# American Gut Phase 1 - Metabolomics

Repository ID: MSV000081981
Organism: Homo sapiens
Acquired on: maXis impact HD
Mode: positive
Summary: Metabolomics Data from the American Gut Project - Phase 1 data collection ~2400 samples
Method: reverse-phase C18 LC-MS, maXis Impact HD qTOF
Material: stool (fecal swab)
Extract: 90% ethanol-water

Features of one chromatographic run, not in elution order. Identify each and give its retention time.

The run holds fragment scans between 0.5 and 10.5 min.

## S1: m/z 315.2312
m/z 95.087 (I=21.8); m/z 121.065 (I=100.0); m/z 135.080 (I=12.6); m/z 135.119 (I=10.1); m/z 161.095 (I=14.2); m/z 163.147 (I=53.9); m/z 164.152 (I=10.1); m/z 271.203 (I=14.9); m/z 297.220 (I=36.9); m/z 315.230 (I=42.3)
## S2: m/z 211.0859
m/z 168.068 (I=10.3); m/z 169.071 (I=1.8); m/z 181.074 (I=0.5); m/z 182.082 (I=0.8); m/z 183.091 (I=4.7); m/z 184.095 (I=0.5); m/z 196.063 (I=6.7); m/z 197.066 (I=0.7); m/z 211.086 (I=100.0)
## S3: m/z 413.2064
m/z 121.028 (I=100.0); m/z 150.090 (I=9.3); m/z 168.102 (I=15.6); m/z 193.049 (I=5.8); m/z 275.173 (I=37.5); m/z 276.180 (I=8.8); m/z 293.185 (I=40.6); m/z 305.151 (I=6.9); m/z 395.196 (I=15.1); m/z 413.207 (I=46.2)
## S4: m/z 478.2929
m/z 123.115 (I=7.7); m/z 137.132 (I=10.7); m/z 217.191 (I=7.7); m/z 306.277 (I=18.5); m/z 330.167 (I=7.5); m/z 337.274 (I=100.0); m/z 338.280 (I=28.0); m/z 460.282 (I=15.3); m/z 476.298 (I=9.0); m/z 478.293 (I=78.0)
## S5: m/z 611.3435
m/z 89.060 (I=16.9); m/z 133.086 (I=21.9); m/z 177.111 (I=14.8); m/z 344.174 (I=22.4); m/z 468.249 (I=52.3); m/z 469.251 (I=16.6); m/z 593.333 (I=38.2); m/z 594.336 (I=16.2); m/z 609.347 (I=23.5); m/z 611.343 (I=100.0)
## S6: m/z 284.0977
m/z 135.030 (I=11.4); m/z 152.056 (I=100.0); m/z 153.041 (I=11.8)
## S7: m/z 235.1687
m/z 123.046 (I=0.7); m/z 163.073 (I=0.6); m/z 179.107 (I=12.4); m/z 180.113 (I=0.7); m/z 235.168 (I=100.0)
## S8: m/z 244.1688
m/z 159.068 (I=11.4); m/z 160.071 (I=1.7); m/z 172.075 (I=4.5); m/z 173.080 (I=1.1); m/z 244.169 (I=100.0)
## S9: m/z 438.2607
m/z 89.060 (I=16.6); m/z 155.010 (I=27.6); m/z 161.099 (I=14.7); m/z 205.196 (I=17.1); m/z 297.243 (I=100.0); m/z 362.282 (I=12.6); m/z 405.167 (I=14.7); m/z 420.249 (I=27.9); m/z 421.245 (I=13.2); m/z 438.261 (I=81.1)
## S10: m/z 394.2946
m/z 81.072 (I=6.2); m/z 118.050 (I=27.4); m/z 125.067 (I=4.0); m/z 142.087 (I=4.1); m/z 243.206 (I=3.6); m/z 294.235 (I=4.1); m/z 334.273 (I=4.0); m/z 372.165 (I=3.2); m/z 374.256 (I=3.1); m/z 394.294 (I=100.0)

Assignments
S1 (315.2312): C21H31O2+; most likely C21H30O2 as [M+H]+. No structure assigned. Class: Steroids and steroid derivatives. RT 5.0 min.
Chance of each structure for C21H30O2 [M+H]+: CC(O)C1CCC2C3CCC4=CC(=O)C=CC4(C)C3CCC12C (in silico) (11%) | CCC1(O)CCC2C3CCC4=CC(=O)C=CC4(C)C3CCC21C (6%) | other (83%)
Assigned peaks: m/z 121.065 C8H9O+ | m/z 135.080 C9H11O+ | m/z 163.147 C12H19+ | m/z 297.220 C21H29O+ (loss of H2O) | m/z 315.230 C21H31O2+ precursor
S2 (211.0859): Level 2: Pyocyanin | C13H10N2O | [M+H]+ | Cn1c2cccc(=O)c-2nc2ccccc21. (Organoheterocyclic compounds > Diazanaphthalenes). RT 2.1 min.
Assigned peaks: m/z 168.068 C11H8N2+• | m/z 183.091 C12H11N2+ (loss of CO) | m/z 196.063 C12H8N2O+• | m/z 211.086 C13H11N2O+ precursor
S3 (413.2064): Ion formula C23H29N2O5+; adduct and structure open. (p = 0.97). RT 3.9 min.
Assigned peaks: m/z 121.028 C7H5O2+ | m/z 168.102 C9H14NO2+ | m/z 193.049 C10H9O4+ | m/z 293.185 C16H25N2O3+ | m/z 395.196 C23H27N2O4+ (loss of H2O) | m/z 413.207 C23H29N2O5+ precursor
S4 (478.2929): [M+H]+ of LPE 18:2, C23H44NO7P (rule-based lipid annotation). RT 5.7 min.
Assigned peaks: m/z 137.132 C10H17+ | m/z 330.167 C12H29NO7P+ | m/z 337.274 C21H37O3+ | m/z 460.282 C23H43NO6P+ (loss of H2O) | m/z 478.293 C23H45NO7P+ precursor
S5 (611.3435): C33H47N4O7+; most likely C33H46N4O7 as [M+H]+. No structure assigned. Class: Tetrapyrroles and derivatives. RT 3.7 min.
Assigned peaks: m/z 344.174 C19H24N2O4+• | m/z 468.249 C26H34N3O5+ | m/z 593.333 C33H45N4O6+ (loss of H2O) | m/z 611.343 C33H47N4O7+ precursor
S6 (284.0977): C10H14N5O5+; most likely C10H13N5O5 as [M+H]+. No structure assigned. Class: Purine nucleosides. (p = 0.99). RT 0.6 min.
Chance of each structure for C10H13N5O5 [M+H]+: Guanosine, Nc1nc2c(ncn2C2OC(CO)C(O)C2O)c(=O)[nH]1 (43%) | other (57%)
Assigned peaks: m/z 152.056 C5H6N5O+ | m/z 153.041 C5H5N4O2+
S7 (235.1687): Best structure, with high confidence: 3,5-Ditert-butyl-4-hydroxybenzaldehyde, CC(C)(C)c1cc(C=O)cc(C(C)(C)C)c1O (C15H22O2, [M+H]+). (p = 0.91). RT 6.0 min.
Chance of each structure for C15H22O2 [M+H]+: 3,5-Ditert-butyl-4-hydroxybenzaldehyde, CC(C)(C)c1cc(C=O)cc(C(C)(C)C)c1O (91%) | 3,5-Di-tert-butylsalicylaldehyde, CC(C)(C)c1cc(C=O)c(O)c(C(C)(C)C)c1 (5%) | other (4%)
Assigned peaks: m/z 179.107 C11H15O2+ (*c1cc(C=O)cc(C(C)(C)C)c1O) | m/z 235.168 C15H23O2+ precursor
S8 (244.1688): Best structure, with high confidence: HHQ, CCCCCCCc1cc(=O)c2ccccc2[nH]1 (C16H21NO, [M+H]+). Class: Quinolines and derivatives. RT 4.7 min.
Chance of each structure for C16H21NO [M+H]+: HHQ, CCCCCCCc1cc(=O)c2ccccc2[nH]1 (100%) | other (0%)
Assigned peaks: m/z 159.068 C10H9NO+• | m/z 172.075 C11H10NO+ (*CCc1cc(=O)c2ccccc2[nH]1) | m/z 244.169 C16H22NO+ precursor
S9 (438.2607): lysophosphatidylethanolamine; LPE 15:1; C20H40NO7P; [M+H]+. RT 5.4 min.
Assigned peaks: m/z 89.060 C4H9O2+ | m/z 155.010 C3H8O5P+ | m/z 205.196 C15H25+ | m/z 297.243 C18H33O3+ | m/z 420.249 C20H39NO6P+ (loss of H2O) | m/z 438.261 C20H41NO7P+ precursor
S10 (394.2946): Ion formula C23H40NO4+; adduct and structure open. RT 5.4 min.
Assigned peaks: m/z 118.050 C4H8NO3+ | m/z 142.087 C7H12NO2+ | m/z 294.235 C22H30+• | m/z 334.273 C21H36NO2+ (loss of C2H4O2) | m/z 394.294 C23H40NO4+ precursor
